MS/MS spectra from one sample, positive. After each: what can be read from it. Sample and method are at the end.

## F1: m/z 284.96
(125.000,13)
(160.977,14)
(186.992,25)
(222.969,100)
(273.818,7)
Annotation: Neutral formula C6H12Cl3O4P ([M+H]+); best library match Tris(2-chloroethyl) phosphate, SMILES O=P(OCCCl)(OCCCl)OCCCl. No standard was run, so an isomer is possible. Compound class: Organic acids and derivatives / Organic phosphoric acids and derivatives. tR 27.6 min.

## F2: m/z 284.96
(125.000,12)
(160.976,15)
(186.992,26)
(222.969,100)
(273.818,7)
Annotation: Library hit: Tris(2-chloroethyl) phosphate; C6H12Cl3O4P; [M+H]+; O=P(OCCCl)(OCCCl)OCCCl. Class: Organic acids and derivatives / Organic phosphoric acids and derivatives. tR 27.7 min.

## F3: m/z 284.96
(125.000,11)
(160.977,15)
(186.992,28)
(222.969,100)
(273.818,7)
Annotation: [M+H]+ of Tris(2-chloroethyl) phosphate (C6H12Cl3O4P); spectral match. O=P(OCCCl)(OCCCl)OCCCl Isomers are not excluded. Belongs to Organic acids and derivatives / Organic phosphoric acids and derivatives. tR 27.7 min.

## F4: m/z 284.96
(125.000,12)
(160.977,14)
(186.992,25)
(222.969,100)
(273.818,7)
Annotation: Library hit: Tris(2-chloroethyl) phosphate; C6H12Cl3O4P; [M+H]+; O=P(OCCCl)(OCCCl)OCCCl. (Organic acids and derivatives / Organic phosphoric acids and derivatives). tR 27.9 min.

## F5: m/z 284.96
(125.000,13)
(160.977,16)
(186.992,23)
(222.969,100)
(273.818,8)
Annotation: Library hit: Tris(2-chloroethyl) phosphate; C6H12Cl3O4P; [M+H]+; O=P(OCCCl)(OCCCl)OCCCl. Class: Organic phosphoric acids and derivatives. tR 28.0 min.

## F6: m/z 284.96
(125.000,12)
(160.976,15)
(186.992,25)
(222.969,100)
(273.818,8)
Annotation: [M+H]+ of Tris(2-chloroethyl) phosphate (C6H12Cl3O4P); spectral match. O(CCCl)P(=O)(OCCCl)OCCCl A positional isomer or stereoisomer could give the same spectrum. Compound class: Organic phosphoric acids and derivatives. tR 28.2 min.

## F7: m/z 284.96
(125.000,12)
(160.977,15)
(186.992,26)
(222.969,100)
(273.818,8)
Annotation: C6H12Cl3O4P, seen as [M+H]+. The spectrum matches Tris(2-chloroethyl) phosphate, O=P(OCCCl)(OCCCl)OCCCl (MSI level 2). Stereochemistry is not determined. Class: Organic phosphoric acids and derivatives. tR 28.3 min.

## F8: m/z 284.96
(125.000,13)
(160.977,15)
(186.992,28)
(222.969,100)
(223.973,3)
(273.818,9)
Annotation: C6H12Cl3O4P, seen as [M+H]+. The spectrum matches Tris(2-chloroethyl) phosphate, O=P(OCCCl)(OCCCl)OCCCl (MSI level 2). Stereochemistry is not determined. Compound class: Organic phosphoric acids and derivatives. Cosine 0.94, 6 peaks. tR 28.6 min.

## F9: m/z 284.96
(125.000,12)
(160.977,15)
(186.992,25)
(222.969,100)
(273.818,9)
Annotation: [M+H]+ of Tris(2-chloroethyl) phosphate (C6H12Cl3O4P); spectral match. O=P(OCCCl)(OCCCl)OCCCl. Compound class: Organic acids and derivatives > Organic phosphoric acids and derivatives. tR 28.7 min.

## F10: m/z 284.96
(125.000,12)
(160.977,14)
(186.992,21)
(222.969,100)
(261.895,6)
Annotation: C6H12Cl3O4P, seen as [M+H]+. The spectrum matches Tris(2-chloroethyl) phosphate, ClCCOP(=O)(OCCCl)OCCCl (MSI level 2). No standard was run, so an isomer is possible. Compound class: Organic phosphoric acids and derivatives. tR 28.8 min.

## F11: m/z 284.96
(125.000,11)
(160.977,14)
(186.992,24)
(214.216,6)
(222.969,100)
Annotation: Putatively Tris(2-chloroethyl) phosphate (C6H12Cl3O4P, [M+H]+): O=P(OCCCl)(OCCCl)OCCCl. Class: Organic acids and derivatives > Organic phosphoric acids and derivatives. tR 28.9 min.

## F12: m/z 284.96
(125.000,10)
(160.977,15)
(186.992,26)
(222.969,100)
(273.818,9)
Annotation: Neutral formula C6H12Cl3O4P ([M+H]+); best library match Tris(2-chloroethyl) phosphate, SMILES C(CCl)OP(=O)(OCCCl)OCCCl. Belongs to Organic acids and derivatives / Organic phosphoric acids and derivatives. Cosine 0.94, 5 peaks. tR 29.3 min.

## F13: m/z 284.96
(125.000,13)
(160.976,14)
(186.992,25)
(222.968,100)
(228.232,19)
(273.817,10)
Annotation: Neutral formula C6H12Cl3O4P ([M+H]+); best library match Tris(2-chloroethyl) phosphate, SMILES O=P(OCCCl)(OCCCl)OCCCl. Class: Organic acids and derivatives > Organic phosphoric acids and derivatives. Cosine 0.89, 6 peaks. tR 29.4 min.

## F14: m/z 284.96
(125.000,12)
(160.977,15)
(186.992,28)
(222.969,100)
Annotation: Putatively Tris(2-chloroethyl) phosphate (C6H12Cl3O4P, [M+H]+): C(Cl)COP(=O)(OCCCl)OCCCl. (Organic phosphoric acids and derivatives). tR 30.1 min.

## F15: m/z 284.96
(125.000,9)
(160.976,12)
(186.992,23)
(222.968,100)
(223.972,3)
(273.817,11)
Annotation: C6H12Cl3O4P, seen as [M+H]+. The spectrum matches Tris(2-chloroethyl) phosphate, O=P(OCCCl)(OCCCl)OCCCl (MSI level 2). Compound class: Organic acids and derivatives / Organic phosphoric acids and derivatives. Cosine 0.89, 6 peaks. tR 30.3 min.

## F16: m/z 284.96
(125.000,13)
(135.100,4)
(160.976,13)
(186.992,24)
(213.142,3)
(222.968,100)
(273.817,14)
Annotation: C6H12Cl3O4P, seen as [M+H]+. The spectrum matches Tris(2-chloroethyl) phosphate, O=P(OCCCl)(OCCCl)OCCCl (MSI level 2). Belongs to Organic phosphoric acids and derivatives. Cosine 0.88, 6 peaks. tR 30.5 min.

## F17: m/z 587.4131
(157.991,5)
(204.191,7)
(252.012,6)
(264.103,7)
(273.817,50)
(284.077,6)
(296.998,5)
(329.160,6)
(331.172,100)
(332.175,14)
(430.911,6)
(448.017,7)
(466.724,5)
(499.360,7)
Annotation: Not annotated. tR 32.1 min.

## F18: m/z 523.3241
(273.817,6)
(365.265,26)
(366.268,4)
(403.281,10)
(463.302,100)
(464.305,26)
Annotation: Unassigned. tR 32.2 min.

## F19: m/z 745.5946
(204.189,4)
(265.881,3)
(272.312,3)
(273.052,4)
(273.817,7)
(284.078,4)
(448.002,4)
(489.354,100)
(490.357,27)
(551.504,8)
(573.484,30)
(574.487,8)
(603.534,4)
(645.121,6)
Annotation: No confident match or formula. tR 33.2 min.

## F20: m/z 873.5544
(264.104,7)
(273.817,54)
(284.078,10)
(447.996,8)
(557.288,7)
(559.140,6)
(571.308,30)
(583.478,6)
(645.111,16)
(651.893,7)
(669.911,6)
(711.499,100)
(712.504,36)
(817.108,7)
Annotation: No confident match or formula. tR 33.8 min.

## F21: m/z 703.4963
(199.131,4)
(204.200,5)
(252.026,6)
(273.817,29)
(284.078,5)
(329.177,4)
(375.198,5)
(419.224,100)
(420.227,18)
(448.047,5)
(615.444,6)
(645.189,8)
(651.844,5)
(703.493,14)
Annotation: Unassigned. tR 34.9 min.

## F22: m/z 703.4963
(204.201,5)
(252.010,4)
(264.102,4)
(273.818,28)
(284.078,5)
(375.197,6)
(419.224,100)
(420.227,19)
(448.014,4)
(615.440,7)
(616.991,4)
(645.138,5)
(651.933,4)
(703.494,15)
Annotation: Not annotated. tR 35.1 min.

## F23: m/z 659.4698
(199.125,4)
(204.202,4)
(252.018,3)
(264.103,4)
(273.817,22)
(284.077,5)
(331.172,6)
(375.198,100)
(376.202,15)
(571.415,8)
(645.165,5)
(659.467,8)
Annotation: No annotation. tR 35.2 min.

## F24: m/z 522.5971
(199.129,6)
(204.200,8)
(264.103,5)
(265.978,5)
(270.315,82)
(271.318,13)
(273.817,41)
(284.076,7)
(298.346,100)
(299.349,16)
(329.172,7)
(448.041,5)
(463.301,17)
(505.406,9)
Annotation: Not annotated. tR 35.5 min.

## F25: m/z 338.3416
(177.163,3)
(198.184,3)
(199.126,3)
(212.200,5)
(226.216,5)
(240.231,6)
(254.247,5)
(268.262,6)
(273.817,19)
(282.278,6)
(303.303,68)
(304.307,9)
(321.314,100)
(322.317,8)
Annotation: Unknown. tR 36.3 min.

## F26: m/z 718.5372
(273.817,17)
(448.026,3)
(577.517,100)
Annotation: phosphatidylethanolamine; PE 34:1; C39H76NO8P; [M+H]+. tR 36.7 min.

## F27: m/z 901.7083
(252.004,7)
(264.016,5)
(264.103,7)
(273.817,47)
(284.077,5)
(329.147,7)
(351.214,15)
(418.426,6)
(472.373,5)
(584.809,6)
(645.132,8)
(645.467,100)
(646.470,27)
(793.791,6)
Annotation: No confident match or formula. tR 37.5 min.

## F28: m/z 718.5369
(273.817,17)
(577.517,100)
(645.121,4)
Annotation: PE 34:1, C39H76NO8P, [M+H]+; phosphatidylethanolamine by its class-specific fragments. Sum composition; the individual chains are not resolved. tR 37.6 min.

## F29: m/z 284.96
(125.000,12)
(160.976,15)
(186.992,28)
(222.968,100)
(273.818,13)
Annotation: Putatively Tris(2-chloroethyl) phosphate (C6H12Cl3O4P, [M+H]+): O=P(OCCCl)(OCCCl)OCCCl A positional isomer or stereoisomer could give the same spectrum. (Organic acids and derivatives > Organic phosphoric acids and derivatives). tR 37.9 min.

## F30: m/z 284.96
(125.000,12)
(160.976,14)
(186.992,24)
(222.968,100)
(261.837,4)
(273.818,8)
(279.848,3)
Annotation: C6H12Cl3O4P, seen as [M+H]+. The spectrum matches Tris(2-chloroethyl) phosphate, O=P(OCCCl)(OCCCl)OCCCl (MSI level 2). (Organic phosphoric acids and derivatives). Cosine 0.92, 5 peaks. tR 38.0 min.

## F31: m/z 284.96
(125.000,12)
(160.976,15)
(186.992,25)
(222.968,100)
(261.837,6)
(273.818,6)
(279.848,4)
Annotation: Neutral formula C6H12Cl3O4P ([M+H]+); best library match Tris(2-chloroethyl) phosphate, SMILES O=P(OCCCl)(OCCCl)OCCCl. Stereochemistry is not determined. Belongs to Organic acids and derivatives / Organic phosphoric acids and derivatives. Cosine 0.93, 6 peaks. tR 38.1 min.

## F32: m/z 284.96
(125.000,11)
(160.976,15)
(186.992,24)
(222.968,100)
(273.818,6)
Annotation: C6H12Cl3O4P, seen as [M+H]+. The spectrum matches Tris(2-chloroethyl) phosphate, O(CCCl)P(=O)(OCCCl)OCCCl (MSI level 2). Belongs to Organic phosphoric acids and derivatives. tR 38.2 min.

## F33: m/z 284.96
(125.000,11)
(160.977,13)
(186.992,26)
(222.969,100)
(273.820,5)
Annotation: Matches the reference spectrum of Tris(2-chloroethyl) phosphate. Formula C6H12Cl3O4P, ion [M+H]+, structure O=P(OCCCl)(OCCCl)OCCCl. Class: Organic phosphoric acids and derivatives. tR 38.2 min.

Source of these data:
Source given for the study: Bacteria
Instrument: LTQ Orbitrap
Method: LTQ Orbitrap positive mode
Medium: ISP-2 broth with sea salt
Strain: isolate KP122
Material: fermentation extract (cells and resin, ethyl acetate)
Study: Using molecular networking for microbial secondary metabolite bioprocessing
